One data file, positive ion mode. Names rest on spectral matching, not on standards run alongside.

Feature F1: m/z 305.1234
81.0707(77) = C6H9+; 93.0706(53) = C7H9+; 95.0498(41) = C6H7O+; 95.0862(61) = C7H11+; 99.0447(47) = C5H7O2+; 107.0861(45) = C8H11+ loss of C5H10O8; 109.1017(60) = C8H13+ loss of C5H8O8; 121.1017(47) = C9H13+ loss of C4H8O8; 133.1016(100) = C10H13+ loss of C3H8O8; 151.1120(49) = C10H15O+ loss of C3H6O7; 161.0965(59) = C11H13O+ loss of C2H8O7; 179.1072(55) = C11H15O2+ loss of C2H6O6; 205.1593(64); 259.1183(60) = C12H19O6+ loss of CH2O2
Annotation: Ion C13H21O8+, likely [M+H]+ of C13H20O8; structure open. (p = 0.98). Retention time: 717 s.
Chance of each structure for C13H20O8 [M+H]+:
- nonane-1,1,9,9-tetracarboxylic acid, O=C(O)C(CCCCCCCC(C(=O)O)C(=O)O)C(=O)O: 0.16
- nonane-1,1,1,9-tetracarboxylic acid, O=C(O)CCCCCCCCC(C(=O)O)(C(=O)O)C(=O)O: 0.15
- other: 0.69

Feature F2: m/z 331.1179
81.0707(1); 95.0862(1); 97.0654(1); 123.0809(1); 211.0758(17) = C14H11O2+ loss of C4H8O4; 225.0912(1); 253.0863(100) = C16H13O3+ loss of C2H6O3; 254.0899(3); 267.1020(1); 271.0970(34) = C16H15O4+ loss of C2H4O2; 272.1008(1); 313.1077(2)
Annotation: Ion C18H19O6+, likely [M+H]+ of C18H18O6; structure open. (p = 0.90). Retention time: 726 s.
Chance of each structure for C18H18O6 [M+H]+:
- O=C(O)CCc1ccc(O)c(-c2cc(CCC(=O)O)ccc2O)c1: 0.30
- O=C(O)CCc1ccc(Oc2cc(CCC(=O)O)ccc2O)cc1: 0.22
- other: 0.48

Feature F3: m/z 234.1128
71.0500(27) = C4H7O+ loss of C9H9NO2; 91.0549(17) = C7H7+ loss of C6H9NO3; 116.0499(8) = C8H6N+ loss of C5H10O3; 118.0656(18) = C8H8N+ loss of C5H8O3; 119.0860(6) = C9H11+ loss of C4H5NO3; 143.0861(5) = C11H11+ loss of C2H5NO3; 145.1015(36) = C11H13+ loss of C2H3NO3; 160.1124(27) = C11H14N+ loss of C2H2O3; 170.0966(6) = C12H12N+ loss of CH2O2 + H2O; 172.1123(5) = C12H14N+ loss of CH2O3; 188.1075(100) = C12H14NO+ loss of CH2O2; 216.1028(11) = C13H14NO2+ loss of H2O; 217.1073(7); 234.1128(18) = C13H16NO3+ precursor
Annotation: Composition C13H16NO3+; not identified further. (p = 1.00). Retention time: 723 s.

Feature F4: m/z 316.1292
95.0862(8) = C7H11+; 109.1017(8) = C8H13+; 111.0444(7) = C6H7O2+; 111.0811(8) = C7H11O+; 123.0810(6) = C8H11O+ loss of C8H7N3O3; 151.0506(67) = C7H7N2O2+ loss of C9H11NO2; 169.0615(11) = C7H9N2O3+ loss of C9H9NO; 179.0694(45) = C8H9N3O2+•; 193.1230(7); 242.1294(22) = C14H16N3O+ loss of C2H2O3; 270.1245(83) = C15H16N3O2+ loss of CH2O2; 281.1387(7); 298.1181(8); 316.1299(100) = C16H18N3O4+ precursor
Annotation: Ion C16H18N3O4+, likely [M+H]+ of C16H17N3O4; structure open. Likely class: Carboxylic acids and derivatives. (p = 0.91). Retention time: 722 s.

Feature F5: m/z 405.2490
69.0707(16) = C5H9+; 81.0707(4) = C6H9+; 95.0862(5) = C7H11+; 97.0655(5) = C6H9O+; 109.1018(3); 111.1174(31) = C8H15+; 121.1017(6) = C9H13+; 139.1121(71) = C9H15O+; 157.1227(100) = C9H17O2+; 185.1180(11) = C10H17O3+; 203.0713(4); 203.1283(20) = C10H19O4+; 351.2326(3); 371.1134(9)
Annotation: Composition C20H37O8+; not identified further. Likely class: Fatty Acyls. (p = 0.98). Retention time: 716 s.

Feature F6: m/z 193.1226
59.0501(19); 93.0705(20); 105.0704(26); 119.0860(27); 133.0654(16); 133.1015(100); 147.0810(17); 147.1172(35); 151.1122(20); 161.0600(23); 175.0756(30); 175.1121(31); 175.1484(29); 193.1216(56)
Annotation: Unassigned. Retention time: 715 s.

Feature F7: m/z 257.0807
95.0497(12) = C6H7O+ loss of C9H6O3; 107.0496(18) = C7H7O+ loss of C8H6O3; 121.0289(1) = C7H5O2+ loss of C8H8O2; 121.0652(2) = C8H9O+ loss of C7H4O3; 123.0444(100) = C7H7O2+ loss of C8H6O2; 123.0800(1); 124.0477(1); 135.0443(11) = C8H7O2+ loss of C7H6O2; 137.0235(8) = C7H5O3+ loss of C8H8O; 163.0391(55) = C9H7O3+ loss of C6H6O; 193.1592(2); 221.1539(1); 229.0862(3) = C14H13O3+ loss of CO; 257.0812(38) = C15H13O4+ precursor
Annotation: C15H12O4, seen as [M+H]+. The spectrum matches Dihydrodaidzein, O=C1c2ccc(O)cc2OCC1c1ccc(O)cc1 (MSI level 2). Compound class: Isoflavonoids. Retention time: 727 s.

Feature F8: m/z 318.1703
97.0655(2); 111.0809(2); 113.0603(2); 121.1016(7) = C9H13+ loss of C9H11NO4; 180.0660(5) = C9H10NO3+ loss of C9H14O; 192.0660(23) = C10H10NO3+ loss of C8H14O; 206.0817(100) = C11H12NO3+ loss of C7H12O; 207.0852(3); 220.0973(95) = C12H14NO3+ loss of C6H10O; 221.1006(2); 226.1234(3); 244.0976(5) = C14H14NO3+ loss of C4H10O; 258.1133(3); 300.1603(23) = C18H22NO3+ loss of H2O
Annotation: Composition C18H24NO4+; not identified further. (p = 0.99). Retention time: 718 s.

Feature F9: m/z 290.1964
67.0551(8) = C5H7+; 95.0862(57) = C7H11+ loss of C7H17NO5; 97.0654(100) = C6H9O+ loss of C8H19NO4; 99.0447(41) = C5H7O2+ loss of C9H21NO3; 101.0603(41) = C5H9O2+ loss of C9H19NO3; 109.1017(21) = C8H13+ loss of C6H15NO5; 113.0602(18) = C6H9O2+ loss of C8H19NO3; 115.0759(10) = C6H11O2+ loss of C8H17NO3; 123.0809(39) = C8H11O+ loss of C6H17NO4; 137.0964(15) = C9H13O+ loss of C5H15NO4; 184.1161(9); 209.1543(9) = C13H21O2+ loss of CH7NO3; 230.1212(38); 244.1370(15)
Annotation: Ion C14H28NO5+, likely [M+NH4]+ of C14H24O5; structure open. (p = 0.96). Retention time: 719 s.

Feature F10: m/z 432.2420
86.0608(20) = C4H8NO+; 99.0811(16) = C6H11O+; 139.1121(21) = C9H15O+; 146.0274(46) = C5H8NO2S+; 151.1121(26) = C10H15O+; 204.1057(18) = C9H18NO2S+; 216.1058(16) = C10H18NO2S+; 242.1214(35) = C12H20NO2S+ loss of C9H18O4; 276.1272(16) = C12H22NO4S+ loss of C9H16O2; 293.2119(100) = C18H29O3+ loss of C3H9NO3S; 300.1272(95) = C14H22NO4S+ loss of C7H16O2; 316.1584(26) = C15H26NO4S+ loss of C6H12O2; 396.2220(18) = C21H34NO4S+ loss of 2 H2O; 414.2322(36) = C21H36NO5S+ loss of H2O
Annotation: Ion C21H38NO6S+, likely [M+H]+ of C21H37NO6S; structure open. (p = 0.93). Retention time: 714 s.

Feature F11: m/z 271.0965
95.0861(3); 97.0654(3); 121.1016(3); 123.0810(3); 147.1171(5); 165.1278(6); 193.1228(3); 207.1386(3); 211.0757(100) = C14H11O2+ loss of C2H4O2; 212.0796(4); 217.1228(3); 235.1334(4); 253.0864(36) = C16H13O3+ loss of H2O; 271.0969(37) = C16H15O4+ precursor
Annotation: Tentative composition C16H15O4+. (p = 0.77). Retention time: 727 s.

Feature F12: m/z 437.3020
70.0660(20) = C4H8N+; 72.0816(24) = C4H10N+; 81.0706(22) = C6H9+; 114.0918(100) = C6H12NO+; 121.1017(26) = C9H13+; 131.1182(60) = C6H15N2O+; 147.0807(23) = C10H11O+; 225.1641(32) = C17H21+; 243.1750(33) = C17H23O+ loss of C7H18N2O4; 253.1590(69); 271.1702(56); 342.2430(30) = C22H32NO2+ loss of C2H9NO3; 401.2814(45) = C24H37N2O3+ loss of 2 H2O; 419.2928(23) = C24H39N2O4+ loss of H2O
Annotation: Ion C24H41N2O5+, likely [M+H]+ of C24H40N2O5; structure open. (p = 0.94). Retention time: 725 s.

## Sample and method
Source: Mus musculus
Instrument: Q-Exactive
Study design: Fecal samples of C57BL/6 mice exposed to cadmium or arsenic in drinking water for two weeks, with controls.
Run details: time: 2 weeks exposure; material: feces; medium: drinking water; method: nanoLC Q-Exactive positive DDA; strain: C57BL/6
Study: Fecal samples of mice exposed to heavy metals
